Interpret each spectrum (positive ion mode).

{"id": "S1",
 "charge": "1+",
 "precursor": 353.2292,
 "ms2": [[109.102,3.6],[119.085,6.9,"C9H11+"],[159.114,3.8],[173.131,6.3,"C13H17+ (C7H16O5 lost)"],[175.148,2.7],[177.092,2.9],[187.148,5.0,"C14H19+ (C6H14O5 lost)"],[193.112,4.4],[201.162,4.5,"C15H21+ (C5H12O5 lost)"],[203.147,3.0],[205.125,4.6],[215.140,4.3],[219.137,8.7,"C14H19O2+ (C6H14O3 lost)"],[220.139,4.1],[243.211,42.6,"C18H27+ (C2H6O5 lost)"],[244.211,10.7],[253.195,2.8],[255.166,2.8],[261.196,2.9],[271.206,29.9,"C19H27O+ (CH6O4 lost)"],[289.216,100.0,"C19H29O2+ (CH2O2 + H2O lost)"],[290.220,15.1],[305.186,3.1],[317.214,7.2,"C20H29O3+ (2 H2O lost)"],[319.186,3.0],[335.221,59.7,"C20H31O4+ (H2O lost)"],[336.222,17.3],[351.203,2.7]]}
Ion C20H33O5+, likely [M+H]+ of C20H32O5; structure open. RT = 4.5 min

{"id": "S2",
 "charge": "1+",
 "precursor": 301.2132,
 "ms2": [[99.081,2.4,"C6H11O+"],[109.100,6.9,"C8H13+ (C12H16O2 lost)"],[117.068,5.4,"C9H9+ (C11H20O2 lost)"],[123.116,2.2],[131.084,7.0,"C10H11+ (C10H18O2 lost)"],[133.100,44.9,"C10H13+ (C10H16O2 lost)"],[134.104,4.0],[143.086,4.1,"C11H11+ (C9H18O2 lost)"],[159.116,51.7,"C12H15+ (C8H14O2 lost)"],[160.121,4.9],[173.132,55.5,"C13H17+ (C7H12O2 lost)"],[174.135,7.6],[175.110,2.3,"C12H15O+ (C8H14O lost)"],[185.131,9.8,"C14H17+ (C6H12O2 lost)"],[187.148,2.4,"C14H19+ (C6H10O2 lost)"],[193.122,6.6,"C12H17O2+ (C8H12 lost)"],[199.145,3.6],[201.164,2.7,"C15H21+ (C5H8O2 lost)"],[213.160,4.4],[219.138,2.4,"C14H19O2+ (C6H10 lost)"],[223.147,4.2,"C17H19+ (C3H10O2 lost)"],[241.156,7.7,"C17H21O+ (C3H8O lost)"],[255.209,42.2,"C19H27+ (CH2O2 lost)"],[256.215,10.8],[257.223,6.2,"C19H29+ (CO2 lost)"],[265.192,3.2,"C20H25+ (2 H2O lost)"],[283.206,6.8,"C20H27O+ (H2O lost)"],[301.214,100.0,"C20H29O2+ precursor"]]}
Composition C20H29O2+; not identified further. RT = 6.5 min

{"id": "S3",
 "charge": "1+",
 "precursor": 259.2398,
 "ms2": [[83.085,2.5],[107.087,4.3,"C8H11+ (C11H20 lost)"],[109.098,1.7],[119.088,2.3],[121.102,3.6,"C9H13+ (C10H18 lost)"],[123.115,7.5],[135.113,7.1],[147.096,2.5],[149.133,7.0,"C11H17+ (C8H14 lost)"],[150.136,1.5],[161.133,3.1],[163.148,8.2,"C12H19+ (C7H12 lost)"],[164.148,2.7],[176.958,1.1],[177.162,80.5,"C13H21+ (C6H10 lost)"],[178.166,16.5],[179.170,1.4],[189.029,1.3],[189.121,1.7],[189.163,66.0,"C14H21+ (C5H10 lost)"],[190.165,7.4],[191.172,1.9],[201.157,2.1],[203.180,6.0,"C15H23+ (C4H8 lost)"],[204.188,2.0],[259.240,100.0,"C19H31+ precursor"]]}
Composition C19H31+; not identified further. RT = 7.4 min.
Chance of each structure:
- 5alpha-Androstan-3beta-ol, CC12CCCC1C1CCC3CC(O)CCC3(C)C1CC2 as [M+H-H2O]+: 0.08
- CCCC=CC=C(C)C=CC1=C(C)CCCC1(C)C as [M+H]+: 0.05
- other: 0.87

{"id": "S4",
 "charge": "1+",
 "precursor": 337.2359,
 "ms2": [[89.061,11.5],[111.123,10.9],[124.122,12.0],[127.109,11.1],[147.120,13.3],[151.110,20.8,"C10H15O+ (C10H18O3 lost)"],[175.146,13.4,"C13H19+ (C7H14O4 lost)"],[179.105,19.0,"C11H15O2+ (C9H18O2 lost)"],[186.137,11.3],[187.203,13.5],[193.119,18.4],[215.150,11.4],[243.208,10.5,"C18H27+ (C2H6O4 lost)"],[245.251,11.0],[247.066,10.6],[254.869,10.6],[255.209,31.3,"C19H27+ (CH6O4 lost)"],[273.220,100.0,"C19H29O+ (CH2O2 + H2O lost)"],[274.229,27.2],[289.211,14.9],[291.230,16.2,"C19H31O2+ (CH2O2 lost)"],[301.217,14.3,"C20H29O2+ (2 H2O lost)"],[317.209,11.1],[318.211,13.5],[319.228,21.0,"C20H31O3+ (H2O lost)"],[320.230,15.8],[335.223,20.4],[337.231,46.5]]}
Composition C20H33O4+; not identified further. RT = 5.1 min

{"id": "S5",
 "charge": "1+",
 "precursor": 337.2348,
 "ms2": [[95.084,8.7,"C7H11+"],[109.102,21.6,"C8H13+"],[125.092,9.9],[135.114,5.7],[163.148,7.2,"C12H19+ (C8H14O4 lost)"],[165.127,7.7,"C11H17O+ (C9H16O3 lost)"],[171.121,5.2],[193.117,10.6],[243.209,11.8,"C18H27+ (C2H6O4 lost)"],[245.228,10.6,"C18H29+ (C2H4O4 lost)"],[246.221,6.6],[255.210,18.7,"C19H27+ (CH6O4 lost)"],[256.221,8.4],[271.201,17.3],[272.211,15.0],[273.220,36.9,"C19H29O+ (CH2O2 + H2O lost)"],[274.230,6.0],[289.216,11.0,"C19H29O2+ (CH4O2 lost)"],[291.229,39.0,"C19H31O2+ (CH2O2 lost)"],[292.234,19.3],[301.215,56.7,"C20H29O2+ (2 H2O lost)"],[302.220,7.8],[317.211,23.2],[318.221,11.4],[319.225,100.0,"C20H31O3+ (H2O lost)"],[320.231,16.2],[335.218,26.5],[337.235,41.9,"C20H33O4+ precursor"]]}
Ion C20H33O4+, likely [M+H]+ of C20H32O4; structure open. RT = 5.4 min

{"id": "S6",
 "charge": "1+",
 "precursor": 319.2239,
 "ms2": [[95.086,4.4,"C7H11+"],[105.069,2.4,"C8H9+"],[121.106,2.1],[123.119,2.7],[149.092,2.5],[169.102,2.1,"C13H13+ (C7H18O3 lost)"],[175.149,5.2,"C13H19+ (C7H12O3 lost)"],[185.129,2.6],[189.125,5.0,"C13H17O+ (C7H14O2 lost)"],[199.152,6.0],[217.123,5.2,"C14H17O2+ (C6H14O lost)"],[217.159,13.7,"C15H21O+ (C5H10O2 lost)"],[218.162,3.6],[237.162,4.2,"C18H21+ (C2H10O3 lost)"],[255.210,7.2,"C19H27+ (CH2O2 + H2O lost)"],[257.211,2.2],[263.098,2.2],[263.163,20.9,"C16H23O3+ (C4H8 lost)"],[263.217,2.4],[264.163,5.7],[271.202,3.0,"C19H27O+ (CH4O2 lost)"],[272.211,2.2],[273.220,18.2,"C19H29O+ (CH2O2 lost)"],[274.225,6.1],[301.218,8.8,"C20H29O2+ (H2O lost)"],[303.229,3.1],[317.213,2.7],[319.227,100.0,"C20H31O3+ precursor"]]}
Composition C20H31O3+; not identified further. RT = 6.1 min

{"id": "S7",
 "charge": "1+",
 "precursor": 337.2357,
 "ms2": [[121.100,13.0,"C9H13+"],[125.059,17.4,"C7H9O2+"],[131.084,18.6,"C10H11+"],[145.099,21.7],[192.103,13.8],[193.120,23.5,"C12H17O2+ (C8H16O2 lost)"],[195.099,18.0],[202.164,15.8],[216.176,20.8],[245.192,17.6,"C17H25O+ (C3H8O3 lost)"],[245.226,59.5,"C18H29+ (C2H4O4 lost)"],[255.208,36.2,"C19H27+ (CH6O4 lost)"],[260.216,20.6],[271.205,22.7,"C19H27O+ (CH6O3 lost)"],[272.898,14.2],[273.220,40.7,"C19H29O+ (CH2O2 + H2O lost)"],[273.297,13.4],[275.164,14.4,"C17H23O3+ (C3H10O lost)"],[280.124,19.2],[291.233,30.6,"C19H31O2+ (CH2O2 lost)"],[301.218,69.6,"C20H29O2+ (2 H2O lost)"],[302.219,18.8],[317.205,15.2],[319.223,100.0,"C20H31O3+ (H2O lost)"],[320.223,18.8],[335.166,16.6],[335.216,19.8],[337.240,24.1,"C20H33O4+ precursor"]]}
Composition C20H33O4+; not identified further. RT = 5.3 min

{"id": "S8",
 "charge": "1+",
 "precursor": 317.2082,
 "ms2": [[107.083,2.6],[109.099,5.2,"C8H13+"],[123.118,3.0,"C9H15+ (C11H14O3 lost)"],[147.119,2.6],[159.115,3.3,"C12H15+ (C8H14O3 lost)"],[163.111,4.8,"C11H15O+ (C9H14O2 lost)"],[169.101,4.3,"C13H13+ (C7H16O3 lost)"],[189.126,2.7,"C13H17O+ (C7H12O2 lost)"],[191.142,2.8,"C13H19O+ (C7H10O2 lost)"],[199.144,3.7],[211.148,3.9,"C16H19+ (C4H10O3 lost)"],[215.143,15.1,"C15H19O+ (C5H10O2 lost)"],[216.144,7.4],[243.212,9.2,"C18H27+ (C2H2O3 lost)"],[250.252,2.9],[253.194,17.5,"C19H25+ (CH2O2 + H2O lost)"],[255.209,3.0,"C19H27+ (CH2O3 lost)"],[261.142,3.0],[271.175,3.6],[271.204,36.2,"C19H27O+ (CH2O2 lost)"],[272.206,9.2],[273.215,7.1],[280.262,4.8],[298.271,4.3],[299.198,9.1,"C20H27O2+ (H2O lost)"],[300.207,2.8],[315.195,5.3],[317.210,100.0,"C20H29O3+ precursor"]]}
Tentative composition C20H29O3+. RT = 4.8 min

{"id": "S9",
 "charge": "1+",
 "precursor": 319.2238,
 "ms2": [[121.065,1.8,"C8H9O+ (C12H22O2 lost)"],[124.119,1.4],[133.099,1.9],[137.131,2.3,"C10H17+ (C10H14O3 lost)"],[139.077,1.4],[151.115,2.4],[161.100,1.8],[175.147,1.8,"C13H19+ (C7H12O3 lost)"],[189.165,2.1,"C14H21+ (C6H10O3 lost)"],[191.142,3.3,"C13H19O+ (C7H12O2 lost)"],[199.147,5.9,"C15H19+ (C5H12O3 lost)"],[217.158,14.7,"C15H21O+ (C5H10O2 lost)"],[218.161,2.5],[254.249,3.0],[255.209,7.5,"C19H27+ (CH2O2 + H2O lost)"],[255.250,7.4],[256.251,2.0],[263.162,30.2,"C16H23O3+ (C4H8 lost)"],[264.166,2.0],[271.204,2.0,"C19H27O+ (CH4O2 lost)"],[273.221,22.8,"C19H29O+ (CH2O2 lost)"],[274.222,2.6],[275.240,1.5],[275.275,2.0],[277.185,2.2],[301.215,10.0,"C20H29O2+ (H2O lost)"],[302.217,1.5],[319.226,100.0,"C20H31O3+ precursor"]]}
Composition C20H31O3+; not identified further. RT = 6.0 min

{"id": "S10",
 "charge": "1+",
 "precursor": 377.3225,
 "ms2": [[85.099,1.9],[89.059,23.7],[89.085,3.4],[89.101,2.7],[99.117,3.4,"C7H15+"],[107.068,3.7,"C4H11O3+"],[111.112,1.8],[125.135,1.9],[127.147,2.8,"C9H19+"],[130.091,2.8],[133.087,23.3],[133.117,2.4],[141.163,5.9,"C10H21+"],[151.095,9.9,"C6H15O4+"],[158.118,1.7],[164.947,1.7],[175.137,1.8],[177.111,10.1],[195.121,55.2,"C8H19O5+ (C13H26 lost)"],[196.125,1.8],[205.018,1.6],[227.235,1.7],[257.246,2.0],[271.260,4.5,"C17H35O2+ (C4H10O3 lost)"],[272.259,1.9],[333.297,3.8,"C19H41O4+ (C2H4O lost)"],[343.182,1.8],[377.324,100.0,"C21H45O5+ precursor"]]}
Ion C21H45O5+, likely [M+H]+ of C21H44O5; structure open. RT = 7.1 min.
Chance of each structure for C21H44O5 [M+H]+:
- 2-[2-[2-(2-tridecoxyethoxy)ethoxy]ethoxy]ethanol, CCCCCCCCCCCCCOCCOCCOCCOCCO: 0.43
- 2-[2-[2-[2-(11-methyldodecoxy)ethoxy]ethoxy]ethoxy]ethanol, CC(C)CCCCCCCCCCOCCOCCOCCOCCO: 0.05
- other: 0.52

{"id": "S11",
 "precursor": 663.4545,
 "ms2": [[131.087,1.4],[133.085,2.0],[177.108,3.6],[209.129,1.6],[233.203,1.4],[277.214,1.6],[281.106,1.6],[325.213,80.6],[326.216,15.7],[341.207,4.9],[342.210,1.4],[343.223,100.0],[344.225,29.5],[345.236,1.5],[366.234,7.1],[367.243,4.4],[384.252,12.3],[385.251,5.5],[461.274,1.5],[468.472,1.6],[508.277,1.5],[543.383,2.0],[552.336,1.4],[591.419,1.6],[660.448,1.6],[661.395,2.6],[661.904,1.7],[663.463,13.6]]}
Unknown. RT = 6.2 min

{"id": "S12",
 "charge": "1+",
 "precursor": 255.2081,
 "ms2": [[95.083,1.3],[117.071,1.2],[118.073,1.0],[131.084,3.6],[149.130,1.0],[159.116,4.7,"C12H15+ (C7H12 lost)"],[171.952,1.1],[173.132,100.0,"C13H17+ (C6H10 lost)"],[174.135,17.4],[185.130,19.9,"C14H17+ (C5H10 lost)"],[186.136,1.7],[199.148,1.2],[215.195,2.0],[255.210,18.2,"C19H27+ precursor"]]}
Composition C19H27+; not identified further. RT = 6.5 min.
Chance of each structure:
- C=C1CCCC2(C)c3ccc(C(C)C)cc3CCC12 as [M+H]+: 0.30
- 18-Norabieta-8,11,13-trien-4-ol, CC(C)c1ccc2c(c1)CCC1C(C)(O)CCCC21C as [M+H-H2O]+: 0.28
- C=C1CCC(C)C2c3ccc(C(C)C)cc3CCC12 as [M+H]+: 0.06
- CC1=CCC2(C)c3ccc(C(C)C)cc3CCC2C1 as [M+H]+: 0.05
- other: 0.31

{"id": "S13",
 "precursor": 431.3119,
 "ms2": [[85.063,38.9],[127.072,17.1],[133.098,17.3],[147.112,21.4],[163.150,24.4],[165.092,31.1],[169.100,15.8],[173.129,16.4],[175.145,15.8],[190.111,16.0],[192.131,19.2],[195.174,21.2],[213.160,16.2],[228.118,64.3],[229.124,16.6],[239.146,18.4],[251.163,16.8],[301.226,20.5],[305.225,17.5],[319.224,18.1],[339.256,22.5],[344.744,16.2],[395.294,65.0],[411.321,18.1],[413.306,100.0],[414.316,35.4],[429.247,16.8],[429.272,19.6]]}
Not annotated. RT = 5.6 min

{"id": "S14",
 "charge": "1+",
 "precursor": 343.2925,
 "ms2": [[125.096,1.5],[133.969,1.8],[177.111,1.5],[207.077,1.6],[226.216,14.8,"C14H28NO+ (C5H11NO2 lost)"],[227.219,2.0],[228.122,2.0],[228.147,1.7],[240.231,100.0,"C15H30NO+ (C4H9NO2 lost)"],[240.285,2.0],[241.233,16.0],[241.285,1.2],[251.146,1.6],[261.213,2.3],[261.834,1.2],[264.016,1.6],[281.149,1.2],[285.147,1.6],[303.133,2.8],[305.230,1.5],[308.149,1.4],[308.187,1.4],[319.206,1.3],[323.160,1.9],[324.220,1.5],[326.261,1.8],[341.117,1.5],[343.294,28.9,"C19H39N2O3+ precursor"]]}
Composition C19H39N2O3+; not identified further. RT = 4.7 min

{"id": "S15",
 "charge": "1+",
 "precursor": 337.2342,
 "ms2": [[109.101,25.9,"C8H13+"],[110.107,15.0],[112.120,9.7],[121.100,10.4,"C9H13+"],[122.103,10.9],[125.096,13.5,"C8H13O+"],[147.117,43.1,"C11H15+ (C9H18O4 lost)"],[149.135,10.2],[151.111,17.5,"C10H15O+ (C10H18O3 lost)"],[171.113,11.5],[173.130,16.0],[193.122,23.8,"C12H17O2+ (C8H16O2 lost)"],[193.155,10.4],[199.147,13.3],[231.136,13.4],[231.172,9.7,"C16H23O+ (C4H10O3 lost)"],[245.155,24.0],[245.224,76.0,"C18H29+ (C2H4O4 lost)"],[255.209,67.5,"C19H27+ (CH6O4 lost)"],[257.218,11.0],[271.207,12.4,"C19H27O+ (CH6O3 lost)"],[273.220,85.8,"C19H29O+ (CH2O2 + H2O lost)"],[274.225,14.5],[291.227,64.2],[301.212,84.6,"C20H29O2+ (2 H2O lost)"],[302.214,32.7],[319.225,100.0,"C20H31O3+ (H2O lost)"],[320.233,16.2]]}
Ion C20H33O4+, likely [M+H]+ of C20H32O4; structure open. RT = 5.4 min

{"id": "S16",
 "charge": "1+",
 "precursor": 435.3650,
 "ms2": [[85.099,1.6],[89.059,15.5],[90.060,2.0],[103.071,1.9],[113.136,3.4],[117.086,1.5],[131.109,2.5],[133.087,24.0],[133.134,1.5],[134.088,3.0],[135.093,1.5],[177.110,14.5],[178.117,4.5],[192.974,1.5],[195.115,3.4],[221.144,3.8],[228.050,1.6],[228.119,11.6],[239.146,28.9,"C10H23O6+ (C14H28 lost)"],[240.152,4.9],[241.127,2.4],[241.254,4.1,"C16H33O+ (C8H18O5 lost)"],[285.277,6.4,"C18H37O2+ (C6H14O4 lost)"],[286.275,3.9],[313.740,1.5],[329.311,2.0],[391.341,13.2,"C22H47O5+ (C2H4O lost)"],[435.366,100.0,"C24H51O6+ precursor"]]}
Ion C24H51O6+, likely [M+H]+ of C24H50O6; structure open. RT = 7.4 min.
Chance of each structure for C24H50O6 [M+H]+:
- CCCCCCCCCCCCCCOCCOCCOCCOCCOCCO: 0.47
- other: 0.53

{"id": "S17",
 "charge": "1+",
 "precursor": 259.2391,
 "ms2": [[93.066,1.4],[95.072,1.2],[97.102,3.7,"C7H13+ (C12H18 lost)"],[107.084,3.6,"C8H11+ (C11H20 lost)"],[109.100,3.9,"C8H13+ (C11H18 lost)"],[110.102,1.0],[111.120,1.8],[119.086,1.2,"C9H11+ (C10H20 lost)"],[121.099,4.5],[123.117,3.5,"C9H15+ (C10H16 lost)"],[133.103,1.8,"C10H13+ (C9H18 lost)"],[135.117,7.0,"C10H15+ (C9H16 lost)"],[136.118,1.9],[137.127,0.9],[149.132,5.1,"C11H17+ (C8H14 lost)"],[152.150,1.3],[161.131,1.6,"C12H17+ (C7H14 lost)"],[163.148,24.4,"C12H19+ (C7H12 lost)"],[164.147,4.4],[175.142,2.4],[177.160,9.9],[178.168,2.2],[189.163,7.4,"C14H21+ (C5H10 lost)"],[190.204,1.1],[203.175,3.9],[204.166,1.0],[217.188,1.1],[259.242,100.0,"C19H31+ precursor"]]}
Composition C19H31+; not identified further. RT = 7.3 min

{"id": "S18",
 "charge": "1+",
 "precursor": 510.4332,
 "ms2": [[75.026,3.7],[86.102,3.0],[89.060,3.5],[102.068,3.4],[119.052,3.1],[127.148,3.4],[133.086,20.0],[134.074,3.0],[151.098,3.0],[168.053,3.7],[177.111,11.3],[179.115,2.9],[188.124,3.2],[213.244,2.9],[221.136,4.8],[239.149,5.0,"C10H23O6+"],[239.186,2.7],[246.023,3.2],[255.268,3.7],[271.203,3.1],[283.176,27.0,"C12H27O7+"],[299.288,4.3],[343.317,4.7],[449.394,3.3],[493.409,100.0,"C27H57O7+ (NH3 lost)"],[494.407,25.6,"C26H56NO7+ (CH4 lost)"],[495.413,12.1],[510.433,71.3,"C27H60NO7+ precursor"]]}
Composition C27H60NO7+; not identified further. Likely class: Organooxygen compounds. RT = 7.7 min

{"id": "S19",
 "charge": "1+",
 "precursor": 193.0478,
 "ms2": [[149.023,17.6,"C8H5O3+ (C2H4O lost)"],[150.030,5.2],[152.102,4.0],[193.050,100.0,"C10H9O4+ precursor"]]}
Composition C10H9O4+; not identified further. RT = 4.1 min

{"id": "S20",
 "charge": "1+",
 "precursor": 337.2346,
 "ms2": [[95.084,8.5,"C7H11+"],[109.102,17.9,"C8H13+"],[121.103,8.4],[135.115,13.8,"C10H15+"],[137.133,10.4,"C10H17+"],[139.111,7.0,"C9H15O+ (C11H18O3 lost)"],[159.117,10.8,"C12H15+ (C8H18O4 lost)"],[161.132,11.9,"C12H17+ (C8H16O4 lost)"],[191.137,7.2],[193.119,18.5],[199.145,14.1],[245.225,100.0,"C18H29+ (C2H4O4 lost)"],[246.228,21.0],[255.209,23.5,"C19H27+ (CH6O4 lost)"],[256.212,10.1],[271.204,7.5,"C19H27O+ (CH6O3 lost)"],[273.220,87.6,"C19H29O+ (CH2O2 + H2O lost)"],[274.222,17.9],[291.231,94.8,"C19H31O2+ (CH2O2 lost)"],[292.238,17.3],[301.214,44.2,"C20H29O2+ (2 H2O lost)"],[302.217,10.6],[303.190,7.3],[317.209,9.0],[319.224,67.6,"C20H31O3+ (H2O lost)"],[320.234,11.8],[335.222,9.2],[337.238,54.9,"C20H33O4+ precursor"]]}
Ion C20H33O4+, likely [M+H]+ of C20H32O4; structure open. RT = 4.8 min

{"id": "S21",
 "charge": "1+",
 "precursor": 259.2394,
 "ms2": [[83.084,3.1,"C6H11+ (C13H20 lost)"],[93.069,2.6,"C7H9+ (C12H22 lost)"],[95.085,1.8,"C7H11+ (C12H20 lost)"],[97.102,7.0,"C7H13+ (C12H18 lost)"],[105.070,1.7,"C8H9+ (C11H22 lost)"],[107.082,1.6],[109.103,5.8,"C8H13+ (C11H18 lost)"],[110.100,1.8],[112.118,1.8],[121.099,3.3],[123.116,3.0,"C9H15+ (C10H16 lost)"],[135.115,7.8,"C10H15+ (C9H16 lost)"],[137.137,2.3],[137.183,1.6],[147.112,2.3],[149.130,5.0,"C11H17+ (C8H14 lost)"],[161.131,2.2,"C12H17+ (C7H14 lost)"],[163.149,17.3,"C12H19+ (C7H12 lost)"],[176.156,2.9],[177.162,24.6,"C13H21+ (C6H10 lost)"],[178.169,4.7],[189.158,7.9],[190.165,5.1],[203.178,28.1,"C15H23+ (C4H8 lost)"],[204.185,2.6],[205.194,2.4,"C15H25+ (C4H6 lost)"],[217.195,1.4,"C16H25+ (C3H6 lost)"],[259.240,100.0,"C19H31+ precursor"]]}
Composition C19H31+; not identified further. RT = 7.3 min

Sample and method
Source: Homo sapiens
Acquired on: maXis
Preparation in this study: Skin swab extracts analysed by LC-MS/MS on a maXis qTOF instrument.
Study design: Skin swab extracts from human subjects, including lesions, were analysed by LC-MS/MS for untargeted metabolomics. Swabs were arranged on two plates, with blanks, pooled QCs, saline and lotion controls.
Material: skin swab extract
Title: skin swabs
MassIVE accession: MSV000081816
